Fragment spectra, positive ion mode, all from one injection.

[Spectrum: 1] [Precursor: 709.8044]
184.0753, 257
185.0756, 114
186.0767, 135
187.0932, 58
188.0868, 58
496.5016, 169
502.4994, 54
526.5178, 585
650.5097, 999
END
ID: No annotation. tR 5.8 min.

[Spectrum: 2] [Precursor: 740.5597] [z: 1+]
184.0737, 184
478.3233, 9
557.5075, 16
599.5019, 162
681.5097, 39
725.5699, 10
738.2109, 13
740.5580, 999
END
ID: Lipid: PC O-34:4 (C42H78NO7P, [M+H]+). tR 6.0 min.
Annotated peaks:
  m/z 740.5580 C42H79NO7P+ (precursor)
  m/z 681.5097 C39H72NO6P+•
  m/z 599.5019 C39H67O4+
  m/z 184.0737 C5H15NO4P+

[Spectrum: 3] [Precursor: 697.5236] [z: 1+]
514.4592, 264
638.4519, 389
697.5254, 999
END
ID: Lipid SM 32:1;O2 (C37H75N2O6P, [M+Na]+); chains and positions are not fixed. tR 5.1 min.
Annotated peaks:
  m/z 697.5254 C37H75N2NaO6P+ (precursor)
  m/z 638.4519 C34H66NNaO6P+
  m/z 514.4592 C32H61NNaO2+

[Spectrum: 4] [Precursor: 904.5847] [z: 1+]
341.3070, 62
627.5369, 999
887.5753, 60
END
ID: [M+NH4]+ of PI 38:4, C47H83O13P (rule-based lipid annotation). tR 6.0 min.
Annotated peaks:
  m/z 627.5369 C41H71O4+
  m/z 341.3070 C21H41O3+

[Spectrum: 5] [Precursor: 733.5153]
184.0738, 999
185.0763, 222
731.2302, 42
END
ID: No confident match or formula. tR 6.0 min.

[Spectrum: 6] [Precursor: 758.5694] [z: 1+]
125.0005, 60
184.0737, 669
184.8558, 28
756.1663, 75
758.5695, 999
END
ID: Fragments are those of a phosphatidylcholine. Mass fits PC 34:2, C42H80NO8P, as [M+H]+. tR 6.2 min.
Annotated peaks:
  m/z 758.5695 C42H81NO8P+ (precursor)
  m/z 184.0737 C5H15NO4P+
  m/z 125.0005 C2H6O4P+

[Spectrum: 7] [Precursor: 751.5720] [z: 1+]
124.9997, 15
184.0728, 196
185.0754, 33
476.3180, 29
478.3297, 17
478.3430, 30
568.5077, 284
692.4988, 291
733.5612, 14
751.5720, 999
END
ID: Lipid SM 36:2;O2 (C41H81N2O6P, [M+Na]+); chains and positions are not fixed. tR 6.0 min.
Annotated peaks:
  m/z 751.5720 C41H81N2NaO6P+ (precursor)
  m/z 733.5612 C41H79N2NaO5P+
  m/z 692.4988 C38H72NNaO6P+
  m/z 478.3430 C26H50NNaO3P+

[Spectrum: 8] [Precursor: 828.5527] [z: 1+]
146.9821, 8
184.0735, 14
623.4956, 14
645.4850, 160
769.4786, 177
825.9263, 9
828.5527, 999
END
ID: C46H80NNaO8P+; most likely C46H80NO8P as [M+Na]+. No structure assigned. Class: Glycerophospholipids. tR 5.9 min.
Annotated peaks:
  m/z 828.5527 C46H80NNaO8P+ (precursor)
  m/z 769.4786 C43H71NaO8P+
  m/z 146.9821 C2H5NaO4P+

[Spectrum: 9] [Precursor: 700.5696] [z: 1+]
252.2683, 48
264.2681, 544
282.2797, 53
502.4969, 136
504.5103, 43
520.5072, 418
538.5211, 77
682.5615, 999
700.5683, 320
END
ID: hexosylceramide; HexCer 18:1;O2/16:0; C40H77NO8; [M+H]+. tR 6.2 min.
Annotated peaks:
  m/z 700.5683 C40H78NO8+ (precursor)
  m/z 682.5615 C40H76NO7+
  m/z 538.5211 C34H68NO3+
  m/z 502.4969 C34H64NO+
  m/z 282.2797 C18H36NO+
  m/z 264.2681 C18H34N+
  m/z 252.2683 C17H34N+

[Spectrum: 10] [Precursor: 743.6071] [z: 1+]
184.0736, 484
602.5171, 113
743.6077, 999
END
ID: sphingomyelin; SM 37:2;O2; C42H83N2O6P; [M+H]+. tR 6.3 min.
Annotated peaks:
  m/z 743.6077 C42H84N2O6P+ (precursor)
  m/z 184.0736 C5H15NO4P+

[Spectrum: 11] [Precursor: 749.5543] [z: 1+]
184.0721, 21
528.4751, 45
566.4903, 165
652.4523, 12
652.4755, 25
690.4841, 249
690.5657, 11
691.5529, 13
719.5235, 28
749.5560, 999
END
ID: C41H79N2NaO6P+; most likely C41H79N2O6P as [M+Na]+. No structure assigned. Class: Sphingolipids. tR 5.4 min.
Annotated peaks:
  m/z 749.5560 C41H79N2NaO6P+ (precursor)
  m/z 719.5235 C40H75NNaO6P+•
  m/z 690.4841 C38H70NNaO6P+
  m/z 652.4755 C37H67NO6P+
  m/z 528.4751 C33H63NNaO2+

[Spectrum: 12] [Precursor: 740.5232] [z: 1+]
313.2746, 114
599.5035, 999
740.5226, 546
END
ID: Ion formula C41H75NO8P+; adduct and structure open. Class: Glycerophospholipids. tR 6.4 min.
Annotated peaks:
  m/z 740.5226 C41H75NO8P+ (precursor)
  m/z 599.5035 C39H67O4+
  m/z 313.2746 C19H37O3+

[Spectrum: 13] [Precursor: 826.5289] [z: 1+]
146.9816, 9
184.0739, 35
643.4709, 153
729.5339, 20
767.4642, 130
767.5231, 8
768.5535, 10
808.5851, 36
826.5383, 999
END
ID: C46H78NNaO8P+; most likely C46H78NO8P as [M+Na]+. No structure assigned. Class: Glycerophospholipids. tR 5.5 min.
Annotated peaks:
  m/z 826.5383 C46H78NNaO8P+ (precursor)
  m/z 767.4642 C43H69NaO8P+
  m/z 146.9816 C2H5NaO4P+

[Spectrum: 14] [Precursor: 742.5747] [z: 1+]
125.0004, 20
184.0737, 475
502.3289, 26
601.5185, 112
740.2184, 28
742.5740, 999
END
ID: [M+H]+ of PC O-34:3, C42H80NO7P (rule-based lipid annotation). Only the total of carbons and double bonds is known. tR 6.5 min.
Annotated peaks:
  m/z 742.5740 C42H81NO7P+ (precursor)
  m/z 601.5185 C39H69O4+
  m/z 502.3289 C26H49NO6P+
  m/z 184.0737 C5H15NO4P+
  m/z 125.0004 C2H6O4P+

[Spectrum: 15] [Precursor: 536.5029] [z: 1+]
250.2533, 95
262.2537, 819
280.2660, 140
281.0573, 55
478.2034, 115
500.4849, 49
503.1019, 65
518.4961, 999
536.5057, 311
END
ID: C34H66NO3+; most likely C34H65NO3 as [M+H]+. No structure assigned. Class: Sphingolipids. tR 5.3 min.
Annotated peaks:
  m/z 536.5057 C34H66NO3+ (precursor)
  m/z 518.4961 C34H64NO2+
  m/z 500.4849 C34H62NO+
  m/z 262.2537 C18H32N+
  m/z 250.2533 C17H32N+

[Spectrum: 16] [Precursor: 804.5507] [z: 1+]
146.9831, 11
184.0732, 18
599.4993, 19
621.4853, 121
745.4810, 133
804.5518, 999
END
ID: C44H80NNaO8P+; most likely C44H80NO8P as [M+Na]+. No structure assigned. Class: Glycerophospholipids. tR 6.0 min.
Annotated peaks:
  m/z 804.5518 C44H80NNaO8P+ (precursor)
  m/z 745.4810 C41H71NaO8P+
  m/z 146.9831 C2H5NaO4P+

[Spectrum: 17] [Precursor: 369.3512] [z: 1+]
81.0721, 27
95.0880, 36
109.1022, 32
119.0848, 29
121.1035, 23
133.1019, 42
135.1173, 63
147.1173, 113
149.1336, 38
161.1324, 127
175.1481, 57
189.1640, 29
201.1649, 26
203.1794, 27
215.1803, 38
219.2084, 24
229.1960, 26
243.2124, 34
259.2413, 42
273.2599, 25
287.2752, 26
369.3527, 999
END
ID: Ion formula C27H45+; adduct and structure open. Class: Steroids and steroid derivatives. tR 5.9 min.
Annotated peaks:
  m/z 369.3527 C27H45+ (precursor)
  m/z 287.2752 C21H35+
  m/z 273.2599 C20H33+
  m/z 243.2124 C18H27+
  m/z 229.1960 C17H25+
  m/z 215.1803 C16H23+
  m/z 203.1794 C15H23+
  m/z 201.1649 C15H21+
  m/z 189.1640 C14H21+
  m/z 175.1481 C13H19+
  m/z 161.1324 C12H17+
  m/z 149.1336 C11H17+
  m/z 147.1173 C11H15+
  m/z 135.1173 C10H15+
  m/z 133.1019 C10H13+
  m/z 109.1022 C8H13+

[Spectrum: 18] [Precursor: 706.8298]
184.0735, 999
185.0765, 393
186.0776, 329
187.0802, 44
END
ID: Unassigned. tR 5.8 min.

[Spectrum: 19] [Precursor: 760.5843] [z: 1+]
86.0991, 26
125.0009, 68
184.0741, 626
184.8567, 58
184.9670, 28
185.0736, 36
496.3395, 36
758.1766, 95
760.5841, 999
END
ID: Lipid: PC 34:1 (C42H82NO8P, [M+H]+). tR 6.6 min.
Annotated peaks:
  m/z 760.5841 C42H83NO8P+ (precursor)
  m/z 496.3395 C24H51NO7P+
  m/z 184.0741 C5H15NO4P+
  m/z 125.0009 C2H6O4P+

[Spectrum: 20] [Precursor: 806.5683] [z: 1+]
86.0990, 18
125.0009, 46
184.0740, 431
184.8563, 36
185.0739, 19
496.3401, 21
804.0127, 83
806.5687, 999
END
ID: Lipid: PC 38:6 (C46H80NO8P, [M+H]+). Sum composition; the individual chains are not resolved. tR 6.1 min.
Annotated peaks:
  m/z 806.5687 C46H81NO8P+ (precursor)
  m/z 496.3401 C24H51NO7P+
  m/z 184.0740 C5H15NO4P+
  m/z 125.0009 C2H6O4P+

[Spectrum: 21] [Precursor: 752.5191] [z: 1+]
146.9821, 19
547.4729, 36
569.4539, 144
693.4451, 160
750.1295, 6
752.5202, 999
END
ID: C40H76NNaO8P+; most likely C40H76NO8P as [M+Na]+. No structure assigned. Class: Glycerophospholipids. tR 5.6 min.
Annotated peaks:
  m/z 752.5202 C40H76NNaO8P+ (precursor)
  m/z 693.4451 C37H67NaO8P+
  m/z 146.9821 C2H5NaO4P+

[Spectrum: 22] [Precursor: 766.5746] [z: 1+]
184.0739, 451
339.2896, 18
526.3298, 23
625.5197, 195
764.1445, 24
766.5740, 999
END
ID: Lipid: PC O-36:5 (C44H80NO7P, [M+H]+). tR 6.5 min.
Annotated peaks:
  m/z 766.5740 C44H81NO7P+ (precursor)
  m/z 526.3298 C28H49NO6P+
  m/z 339.2896 C21H39O3+
  m/z 184.0739 C5H15NO4P+

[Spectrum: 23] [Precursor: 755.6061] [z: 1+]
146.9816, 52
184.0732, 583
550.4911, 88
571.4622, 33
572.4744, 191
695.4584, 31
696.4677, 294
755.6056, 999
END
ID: C43H84N2O6P+; most likely C43H83N2O6P as [M+H]+. No structure assigned. Class: Sphingolipids. tR 6.0 min.
Annotated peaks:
  m/z 755.6056 C43H84N2O6P+ (precursor)
  m/z 571.4622 C32H64N2O4P+
  m/z 184.0732 C5H15NO4P+

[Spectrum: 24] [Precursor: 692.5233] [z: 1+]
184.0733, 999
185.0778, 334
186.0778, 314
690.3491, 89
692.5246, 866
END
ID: Fragments are those of a phosphatidylcholine. Mass fits PC 29:0, C37H74NO8P, as [M+H]+. Only the total of carbons and double bonds is known. tR 5.5 min.
Annotated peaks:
  m/z 692.5246 C37H75NO8P+ (precursor)
  m/z 184.0733 C5H15NO4P+

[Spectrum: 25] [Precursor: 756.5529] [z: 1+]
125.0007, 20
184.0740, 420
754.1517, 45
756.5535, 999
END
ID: Level 3: PC 34:3 | C42H78NO8P | [M+H]+. tR 5.6 min.
Annotated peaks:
  m/z 756.5535 C42H79NO8P+ (precursor)
  m/z 184.0740 C5H15NO4P+
  m/z 125.0007 C2H6O4P+

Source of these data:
Species named by the depositors: Homo sapiens/Rattus norvegicus
Method: QTOF positive mode
Dataset: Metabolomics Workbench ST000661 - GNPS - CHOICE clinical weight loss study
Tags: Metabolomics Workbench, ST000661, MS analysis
